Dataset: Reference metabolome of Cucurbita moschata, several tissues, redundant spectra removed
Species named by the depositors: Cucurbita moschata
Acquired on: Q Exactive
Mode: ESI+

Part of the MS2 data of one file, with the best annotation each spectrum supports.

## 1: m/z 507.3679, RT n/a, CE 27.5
55.055; 34 [C4H7+] / 57.071; 22 [C4H9+] / 67.055; 100 [C5H7+] / 69.071; 20 [C5H9+] / 79.055; 35 [C6H7+] / 81.071; 67 [C6H9+] / 91.055; 26 [C7H7+] / 93.070; 40 [C7H9+] / 95.086; 48 [C7H11+] / 97.102; 22 [C7H13+] / 105.070; 22 [C8H9+] / 107.086; 32 [C8H11+] / 109.101; 59 [C8H13+] / 119.086; 25 [C9H11+] / 121.101; 19 [C9H13+] / 195.003; 73 / 229.143; 28 [C12H21O4+] / 261.221; 25 [C18H29O+] / 313.273; 21 / 335.258; 20 / 489.357; 46 [C30H49O5+] / 507.367; 37 [C30H51O6+ precursor]
Annotation: Ion formula C30H51O6+; adduct and structure open. (p = 0.99)

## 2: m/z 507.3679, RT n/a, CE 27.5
55.055; 34 [C4H7+] / 57.071; 22 [C4H9+] / 67.055; 100 [C5H7+] / 69.071; 20 [C5H9+] / 79.055; 35 [C6H7+] / 81.071; 67 [C6H9+] / 91.055; 26 [C7H7+] / 93.070; 40 [C7H9+] / 95.086; 48 [C7H11+] / 97.102; 22 [C7H13+] / 105.070; 22 [C8H9+] / 107.086; 32 [C8H11+] / 109.101; 59 [C8H13+] / 119.086; 25 [C9H11+] / 121.101; 19 [C9H13+] / 195.003; 73 / 229.143; 28 [C12H21O4+] / 261.221; 25 [C18H29O+] / 313.273; 21 / 335.258; 20 / 489.357; 46 [C30H49O5+] / 507.367; 37 [C30H51O6+ precursor]
Annotation: Ion formula C30H51O6+; adduct and structure open. (p = 0.99)

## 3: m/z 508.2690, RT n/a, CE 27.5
53.039; 1 / 69.071; 1 / 79.055; 2 / 80.050; 1 / 87.045; 1 / 95.050; 2 / 107.049; 100 [C7H7O+] / 108.053; 1 / 136.076; 2 / 148.076; 9 [C9H10NO+] / 260.165; 8 [C16H22NO2+] / 278.175; 1 / 296.186; 20 [C16H26NO4+] / 402.227; 27 [C23H32NO5+] / 508.270; 11 [C30H38NO6+ precursor]
Annotation: Ion formula probably C30H38NO6+. (p = 0.58)

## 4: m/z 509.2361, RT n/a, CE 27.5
55.055; 9 [C4H7+] / 67.055; 21 [C5H7+] / 69.071; 11 [C5H9+] / 79.055; 15 [C6H7+] / 81.071; 19 [C6H9+] / 91.055; 13 [C7H7+] / 93.070; 17 [C7H9+] / 95.050; 8 [C6H7O+] / 95.086; 11 [C7H11+] / 105.070; 10 [C8H9+] / 107.050; 13 [C7H7O+] / 107.086; 11 [C8H11+] / 109.065; 7 [C7H9O+] / 109.102; 9 [C8H13+] / 119.086; 9 [C9H11+] / 121.101; 8 [C9H13+] / 287.037; 17 / 289.053; 52 [C9H14NaO9+] / 350.242; 10 / 465.245; 17 / 491.168; 10 / 509.235; 100 [C24H38NaO10+ precursor]
Annotation: Likely formula C24H38O10 ([M+Na]+, ion C24H38NaO10+). (p = 0.97)

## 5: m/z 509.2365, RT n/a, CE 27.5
67.055; 2 / 69.071; 2 / 70.056; 1 / 71.050; 3 / 79.055; 1 / 81.071; 5 [C6H9+] / 91.054; 1 / 93.070; 1 / 95.086; 4 / 119.019; 3 / 143.019; 2 / 157.035; 2 / 161.030; 3 / 175.045; 2 / 187.008; 1 / 203.039; 1 / 203.053; 1 / 245.064; 7 [C8H14NaO7+] / 287.037; 10 / 289.053; 100 [C9H14NaO9+] / 465.245; 5 / 509.236; 50 [C24H38NaO10+ precursor]
Annotation: Likely formula C24H38O10 ([M+Na]+, ion C24H38NaO10+). (p = 0.96)

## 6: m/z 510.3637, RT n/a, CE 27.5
57.071; 100 [C4H9+] / 67.055; 32 [C5H7+] / 69.034; 15 [C4H5O+] / 69.071; 26 [C5H9+] / 69.969; 16 / 71.086; 65 [C5H11+] / 81.070; 32 [C6H9+] / 83.086; 35 [C6H11+] / 85.029; 22 [C4H5O2+] / 85.102; 46 [C6H13+] / 95.086; 60 [C7H11+] / 97.029; 22 [C5H5O2+] / 97.102; 15 [C7H13+] / 104.107; 22 / 109.101; 27 [C8H13+] / 127.039; 24 [C6H7O3+] / 145.050; 20 [C6H9O4+] / 184.074; 22 [C9H12O4+•] / 239.237; 96 [C16H31O+] / 313.273; 40 / 383.279; 36 [C22H39O5+] / 401.290; 68 [C22H41O6+]
Annotation: Ion formula C25H52NO9+; adduct and structure open. (p = 0.98)

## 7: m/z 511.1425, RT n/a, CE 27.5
53.039; 2 / 69.034; 2 / 70.066; 8 / 79.055; 2 / 81.034; 3 / 85.029; 4 / 86.097; 2 / 95.050; 2 / 107.050; 100 [C7H7O+] / 109.029; 2 / 127.039; 2 / 129.031; 16 [C7H6NaO+] / 157.047; 36 [C5H10NaO4+] / 227.053; 8 [C8H12NaO6+] / 271.043; 38 [C9H12NaO8+] / 351.106; 3 / 361.112; 2 / 377.084; 13 / 395.094; 5 / 405.100; 5 [C14H22NaO12+] / 467.153; 15 [C20H28NaO11+] / 511.142; 48 [C21H28NaO13+ precursor]
Annotation: Likely formula C21H28O13 ([M+Na]+, ion C21H28NaO13+). (p = 0.96)

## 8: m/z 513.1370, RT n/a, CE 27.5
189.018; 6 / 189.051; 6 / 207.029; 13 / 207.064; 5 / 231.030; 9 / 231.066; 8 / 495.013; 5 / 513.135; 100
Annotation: Not annotated.

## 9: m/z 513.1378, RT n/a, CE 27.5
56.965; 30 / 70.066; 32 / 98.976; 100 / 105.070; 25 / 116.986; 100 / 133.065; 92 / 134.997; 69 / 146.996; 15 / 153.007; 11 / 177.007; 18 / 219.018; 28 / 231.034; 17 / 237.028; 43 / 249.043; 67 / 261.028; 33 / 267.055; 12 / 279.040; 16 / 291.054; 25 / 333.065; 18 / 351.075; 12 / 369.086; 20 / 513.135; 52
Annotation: No annotation.

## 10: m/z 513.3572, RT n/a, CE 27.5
55.055; 17 [C4H7+] / 67.055; 25 [C5H7+] / 69.071; 12 [C5H9+] / 79.055; 19 [C6H7+] / 81.071; 27 [C6H9+] / 91.055; 22 [C7H7+] / 93.070; 20 [C7H9+] / 95.086; 15 [C7H11+] / 105.070; 34 [C8H9+] / 107.086; 14 [C8H11+] / 119.086; 17 [C9H11+] / 129.070; 11 [C10H9+] / 131.086; 17 [C10H11+] / 143.086; 17 [C11H11+] / 145.101; 19 [C11H13+] / 157.101; 19 [C12H13+] / 159.117; 14 [C12H15+] / 169.101; 12 [C13H13+] / 171.117; 13 [C13H15+] / 183.117; 11 [C14H15+] / 421.310; 18 [C29H41O2+] / 513.358; 100 [C32H49O5+ precursor]
Annotation: Ion formula C32H49O5+; adduct and structure open. (p = 0.99)

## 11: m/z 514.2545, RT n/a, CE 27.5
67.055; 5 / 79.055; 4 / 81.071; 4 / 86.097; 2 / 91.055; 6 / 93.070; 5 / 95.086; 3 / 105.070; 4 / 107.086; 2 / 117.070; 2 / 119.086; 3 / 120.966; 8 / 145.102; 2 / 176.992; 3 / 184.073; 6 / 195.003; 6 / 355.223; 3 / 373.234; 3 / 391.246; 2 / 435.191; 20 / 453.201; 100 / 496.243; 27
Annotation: No confident match or formula.

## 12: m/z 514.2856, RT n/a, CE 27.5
67.055; 10 [C5H7+] / 70.066; 11 / 79.055; 8 [C6H7+] / 81.034; 100 [C5H5O+] / 81.070; 9 [C6H9+] / 83.086; 28 [C6H11+] / 91.055; 13 [C7H7+] / 95.050; 30 [C6H7O+] / 105.071; 10 [C8H9+] / 107.050; 17 [C7H7O+] / 111.081; 15 [C7H11O+] / 119.086; 14 [C9H11+] / 129.070; 7 [C10H9+] / 131.086; 10 [C10H11+] / 147.117; 10 [C11H15+] / 149.096; 8 [C10H13O+] / 157.101; 13 [C12H13+] / 175.112; 16 [C12H15O+] / 193.122; 75 [C12H17O2+] / 267.159; 45 [C15H23O4+] / 285.169; 94 / 309.169; 8
Annotation: Likely formula C22H40O12 ([M+NH4]+, ion C22H44NO12+). (p = 0.96)
